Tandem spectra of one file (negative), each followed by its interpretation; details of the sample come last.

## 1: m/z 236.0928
74.025 : 99.8 C2H4NO2- glycinate
118.051 : 100.0 C4H8NO3- from *NC(C(=O)O)C(C)O
192.067 : 48.3 C10H10NO3- (C2H4O lost)
202.079 : 18.9
236.093 : 87.1 C12H14NO4- (precursor)
Assignment: Best structure, with high confidence: phenylacetylthreonine, CC(O)C(NC(=O)Cc1ccccc1)C(=O)O (C12H15NO4, [M-H]-). Likely class: Carboxylic acids and derivatives.
Structure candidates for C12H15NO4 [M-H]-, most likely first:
  phenylacetylthreonine, CC(O)C(NC(=O)Cc1ccccc1)C(=O)O, p=0.93
  something else, p=0.07

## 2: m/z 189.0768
59.014 : 5.1 C2H3O2-
79.957 : 4.9
99.081 : 30.0 C6H11O- (C2H2O4 lost)
127.077 : 31.3 C7H11O2- (CH2O3 lost)
129.056 : 100.0 C6H9O3- (C2H4O2 lost)
171.066 : 5.3 C8H11O4- (H2O lost)
189.077 : 81.0 C8H13O5- (precursor)
Assignment: Composition C8H13O5-; not identified further.

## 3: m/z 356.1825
58.030 : 3.8 C2H4NO-
114.056 : 48.8 C5H8NO2-
182.082 : 20.5 C9H12NO3-
202.079 : 6.5
240.172 : 6.4 C12H22N3O2-
241.120 : 13.8 C11H17N2O4-
282.183 : 3.9 C14H24N3O3- (C2H2O3 lost)
326.172 : 4.1 C15H24N3O5- (CH2O lost)
356.183 : 100.0 C16H26N3O6- (precursor)
Assignment: Composition C16H26N3O6-; not identified further.

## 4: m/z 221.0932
137.072 : 100.0 C7H9N2O- (C4H4O2 lost)
179.082 : 35.9 C9H11N2O2- (C2H2O lost)
221.093 : 25.1 C11H13N2O3- (precursor)
Assignment: Ion C11H13N2O3-, likely [M-H]- of C11H14N2O3; structure open.
Structure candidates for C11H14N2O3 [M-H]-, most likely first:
  CC(=O)Nc1cc(C)nc(C)c1OC(C)=O, p=0.09
  CC(=O)Nc1cc(C)cc(NC(C)=O)c1O (in silico), p=0.03
  CC(=O)Nc1cc(O)c(C)c(NC(C)=O)c1 (in silico), p=0.03
  something else, p=0.85

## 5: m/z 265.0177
108.022 : 5.9 C6H4O2-•
124.017 : 24.2 C6H4O3-•
156.996 : 11.8 C6H5O3S-
202.079 : 8.1
265.018 : 100.0 C12H9O5S- (precursor)
Assignment: Ion C12H9O5S-, likely [M-H]- of C12H10O5S; structure open.
Structure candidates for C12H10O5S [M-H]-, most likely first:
  4-(4-hydroxyphenyl)sulfonylbenzene-1,2-diol, O=S(=O)(c1ccc(O)cc1)c1ccc(O)c(O)c1 (in silico), p=0.14
  O=S(=O)(c1cccc(O)c1)c1ccc(O)c(O)c1 (in silico), p=0.05
  something else, p=0.81

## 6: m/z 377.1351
186.080 : 22.2 C11H10N2O-•
201.103 : 11.8 C12H13N2O-
202.079 : 12.4
212.095 : 11.1 C13H12N2O-•
227.119 : 18.4 C14H15N2O-
253.134 : 14.6 C16H17N2O-
271.109 : 19.5 C15H15N2O3-
333.109 : 12.2 C16H17N2O6- (C2H4O lost)
359.125 : 35.6 C18H19N2O6- (H2O lost)
377.135 : 100.0 C18H21N2O7- (precursor)
Assignment: Ion C18H21N2O7-, likely [M-H]- of C18H22N2O7; structure open.

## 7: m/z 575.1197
109.030 : 34.6 C6H5O2-
177.019 : 32.5 C9H5O4-
202.079 : 36.1
225.055 : 23.5 C14H9O3-
243.066 : 52.0 C14H11O4-
287.056 : 100.0 C15H11O6-
Assignment: Composition C30H23O12-; not identified further.

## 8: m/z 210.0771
80.051 : 35.9 C5H6N-
108.046 : 29.9 C6H6NO-
122.061 : 32.4 C7H8NO- (C3H4O3 lost)
148.077 : 89.3 C9H10NO- (CH2O3 lost)
166.051 : 100.0 C8H8NO3- (C2H4O lost)
182.054 : 24.7
210.077 : 79.9 C10H12NO4- (precursor)
Assignment: Ion C10H12NO4-, likely [M-H]- of C10H13NO4; structure open.

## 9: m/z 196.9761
71.014 : 22.1 C3H3O2-
80.965 : 100.0 HO3S-
122.976 : 29.4 C2H3O4S- (C2H2O3 lost)
134.976 : 20.8 C3H3O4S- (CH2O3 lost)
151.061 : 14.5
152.986 : 9.7 C3H5O5S- (CO2 lost)
178.965 : 13.0 C4H3O6S- (H2O lost)
196.976 : 32.8 C4H5O7S- (precursor)
Assignment: Composition C4H5O7S-; not identified further.

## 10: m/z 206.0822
58.030 : 14.2 C2H4NO-
70.030 : 7.6 C3H4NO-
147.045 : 13.9 C9H7O2- (C2H5NO lost)
164.072 : 56.3 C9H10NO2- (C2H2O lost)
206.083 : 100.0 C11H12NO3- (precursor)
Assignment: Composition C11H12NO3-; not identified further.

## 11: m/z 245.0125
137.061 : 8.4 C8H9O2-
163.040 : 9.5 C9H7O3- (H2O3S lost)
165.056 : 100.0 C9H9O3- (SO3 lost)
245.014 : 10.8 C9H9O6S- (precursor)
Assignment: Ion C9H9O6S-, likely [M-H]- of C9H10O6S; structure open.

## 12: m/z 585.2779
65.032 : 4.8
111.045 : 4.0 C6H7O2-
129.056 : 5.3 C6H9O3-
129.067 : 21.3 C5H9N2O2-
171.077 : 23.6 C7H11N2O3-
189.088 : 13.3 C7H13N2O4-
202.079 : 5.5
283.130 : 8.9 C13H19N2O5-
301.140 : 32.4 C13H21N2O6-
585.278 : 100.0 C26H41N4O11- (precursor)
Assignment: Composition C26H41N4O11-; not identified further.
